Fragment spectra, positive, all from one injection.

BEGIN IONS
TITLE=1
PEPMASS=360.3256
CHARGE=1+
360.3263 6 C24H42NO+ (precursor)
182.1540 3
168.1382 4 C10H18NO+
154.1225 6 C9H16NO+
140.1069 6 C8H14NO+
121.1010 4 C9H13+
109.1009 5 C8H13+
107.0852 3
98.0597 100 C5H8NO+
95.0853 10 C7H11+
93.0696 3
81.0696 9 C6H9+
72.0805 95 C4H10N+
70.0648 23 C4H8N+
69.0696 4
67.0540 8 C5H7+
END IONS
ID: Composition C24H42NO+; not identified further. Confidence 0.95. Retention time: 983 s.

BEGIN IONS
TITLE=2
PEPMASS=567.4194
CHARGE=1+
223.1488 16
221.1322 12 C17H17+
211.1485 32 C16H19+
209.1324 23 C16H17+
199.1475 21 C15H19+
197.1323 34 C15H17+
195.1167 19 C15H15+
187.1484 20 C14H19+
185.1326 27 C14H17+
183.1165 25 C14H15+
175.1478 16 C13H19+
173.1325 31 C13H17+
171.1168 34 C13H15+
169.1013 23 C13H13+
161.1321 16 C12H17+
159.1166 40 C12H15+
157.1009 53 C12H13+
147.1167 57 C11H15+
145.1011 87 C11H13+
143.0853 32 C11H11+
137.0959 20 C9H13O+
135.1167 39 C10H15+
133.1010 78 C10H13+
131.0853 33 C10H11+
123.1163 17 C9H15+
121.1010 80 C9H13+
119.0853 100 C9H11+
109.1008 47 C8H13+
107.0852 57 C8H11+
105.0696 73 C8H9+
95.0853 34 C7H11+
95.0488 20 C6H7O+
93.0695 55 C7H9+
91.0540 15 C7H7+
81.0696 42 C6H9+
79.0540 17 C6H7+
END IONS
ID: Composition C40H55O2+; not identified further. Confidence 1.00. Retention time: 984 s.

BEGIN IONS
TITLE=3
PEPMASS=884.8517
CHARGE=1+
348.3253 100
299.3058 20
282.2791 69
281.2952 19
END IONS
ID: Unknown. Retention time: 992 s.

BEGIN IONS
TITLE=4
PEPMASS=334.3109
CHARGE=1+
334.3099 100 C22H40NO+ (precursor)
166.1223 3
152.1065 8 C9H14NO+
140.1066 4 C8H14NO+
138.0909 3
133.1008 5 C10H13+
126.0908 4 C7H12NO+
124.0751 8 C7H10NO+
123.1163 3
121.1008 3
119.0851 5 C9H11+
109.1007 10 C8H13+
109.0644 3
107.0850 6 C8H11+
105.0693 4
98.0595 91 C5H8NO+
97.1007 7 C7H13+
95.0850 21 C7H11+
95.0486 15 C6H7O+
93.0694 6 C7H9+
91.0538 5 C7H7+
83.0850 12 C6H11+
83.0487 5 C5H7O+
81.0694 23 C6H9+
81.0330 31 C5H5O+
79.0537 10 C6H7+
72.0803 74 C4H10N+
70.0647 18 C4H8N+
69.0694 16 C5H9+
67.0538 18 C5H7+
END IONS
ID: Composition C22H40NO+; not identified further. Confidence 1.00. Retention time: 993 s.

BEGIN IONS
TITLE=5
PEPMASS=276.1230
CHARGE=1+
205.0496 100 C11H9O4+
190.0259 55 C10H6O4+•
175.0389 13 C10H7O3+
162.0311 8
147.0439 7 C9H7O2+
119.0489 4
98.0598 33 C5H8NO+
70.0649 12 C4H8N+
END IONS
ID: Likely formula C15H17NO4 ([M+H]+, ion C15H18NO4+). Confidence 0.99. Retention time: 990 s.
Structure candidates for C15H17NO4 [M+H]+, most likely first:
COc1cc2c(cc1C=CC(=O)N1CCCC1)OCO2: 0.49
COc1cc(C=CC(=O)N2CCCC2)cc2c1OCO2: 0.05
something else: 0.46

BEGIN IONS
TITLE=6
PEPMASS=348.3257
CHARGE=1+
348.3264 14 C23H42NO+ (precursor)
196.1694 5 C12H22NO+
182.1540 7 C11H20NO+
168.1381 10 C10H18NO+
154.1225 19 C9H16NO+
140.1069 8 C8H14NO+
112.0754 96 C6H10NO+
109.1008 5 C8H13+
98.0597 45 C5H8NO+
97.1009 3
95.0852 9 C7H11+
86.0961 100 C5H12N+
84.0805 16 C5H10N+
83.0852 6 C6H11+
81.0695 8 C6H9+
72.0805 43 C4H10N+
70.0648 8 C4H8N+
69.0696 43 C5H9+
67.0539 7 C5H7+
END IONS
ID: Composition C23H42NO+; not identified further. Likely class: Piperidines. Confidence 1.00. Retention time: 984 s.

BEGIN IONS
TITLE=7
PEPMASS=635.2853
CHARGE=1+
635.2861 5 C37H39N4O6+ (precursor)
603.2588 8 C36H35N4O5+
575.3674 5
575.2643 100 C35H35N4O4+
547.2610 8
534.2275 4 C34H32NO5+
529.2230 13 C33H29N4O3+
519.2383 6 C32H31N4O3+
515.2067 7 C32H27N4O3+
501.2298 5
489.2301 3
487.2109 16
475.2149 4
225.1381 5 C15H17N2+
223.1432 15 C12H19N2O2+
152.0700 18 C8H10NO2+
END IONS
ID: Likely formula C37H38N4O6 ([M+H]+, ion C37H39N4O6+). Confidence 0.95. Retention time: 987 s.

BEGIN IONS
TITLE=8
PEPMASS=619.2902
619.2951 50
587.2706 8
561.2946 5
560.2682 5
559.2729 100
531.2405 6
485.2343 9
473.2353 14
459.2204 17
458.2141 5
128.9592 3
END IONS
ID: Not annotated. Retention time: 988 s.

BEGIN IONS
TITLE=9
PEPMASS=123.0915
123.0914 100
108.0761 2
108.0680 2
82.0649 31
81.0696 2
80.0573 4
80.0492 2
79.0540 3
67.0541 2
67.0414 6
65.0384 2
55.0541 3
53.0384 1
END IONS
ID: No annotation. Retention time: 989 s.

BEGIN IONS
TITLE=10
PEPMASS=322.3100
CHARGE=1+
322.3101 34 C21H40NO+ (precursor)
182.1539 5 C11H20NO+
168.1383 8 C10H18NO+
154.1225 14 C9H16NO+
112.0755 100 C6H10NO+
86.0962 87 C5H12N+
84.0806 9 C5H10N+
69.0697 39 C5H9+
END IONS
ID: Composition C21H40NO+; not identified further. Confidence 1.00. Retention time: 984 s.

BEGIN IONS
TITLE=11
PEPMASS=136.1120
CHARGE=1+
136.1120 100 C9H14N+ (precursor)
121.0885 56 C8H11N+•
120.0806 3 C8H10N+
109.0108 3
95.0855 2
93.0694 3 C7H9+
93.0571 2
91.0540 2 C7H7+
79.0541 2
67.0540 12 C5H7+
55.0541 3 C4H7+
END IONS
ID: Composition C9H14N+; not identified further. Confidence 1.00. Retention time: 994 s.

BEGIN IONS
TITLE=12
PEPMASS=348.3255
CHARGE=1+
348.3255 100 C23H42NO+ (precursor)
264.2318 2
250.2163 2
166.1223 3 C10H16NO+
138.0908 4 C8H12NO+
128.1065 2
112.0752 46 C6H10NO+
109.1007 6 C8H13+
97.1007 3 C7H13+
95.0850 11 C7H11+
93.0694 2
86.0959 62 C5H12N+
84.0803 9 C5H10N+
83.0851 4 C6H11+
81.0694 11 C6H9+
69.0694 21 C5H9+
67.0538 8 C5H7+
END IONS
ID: Composition C23H42NO+; not identified further. Likely class: Piperidines. Confidence 1.00. Retention time: 992 s.

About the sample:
Organism: Piper
Acquired on: Orbitrap ID-X
Study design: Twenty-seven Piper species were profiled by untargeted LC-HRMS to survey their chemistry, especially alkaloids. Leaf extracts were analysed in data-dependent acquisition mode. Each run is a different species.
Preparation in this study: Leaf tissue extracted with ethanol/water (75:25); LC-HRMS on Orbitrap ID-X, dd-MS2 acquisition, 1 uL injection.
Extract: ethanol/water 75:25
Material: leaf
Method: LC-HRMS Orbitrap ID-X, dd-MS2, 1 uL injection
Study: Piper Plants LC-HRMS Screening
Keywords: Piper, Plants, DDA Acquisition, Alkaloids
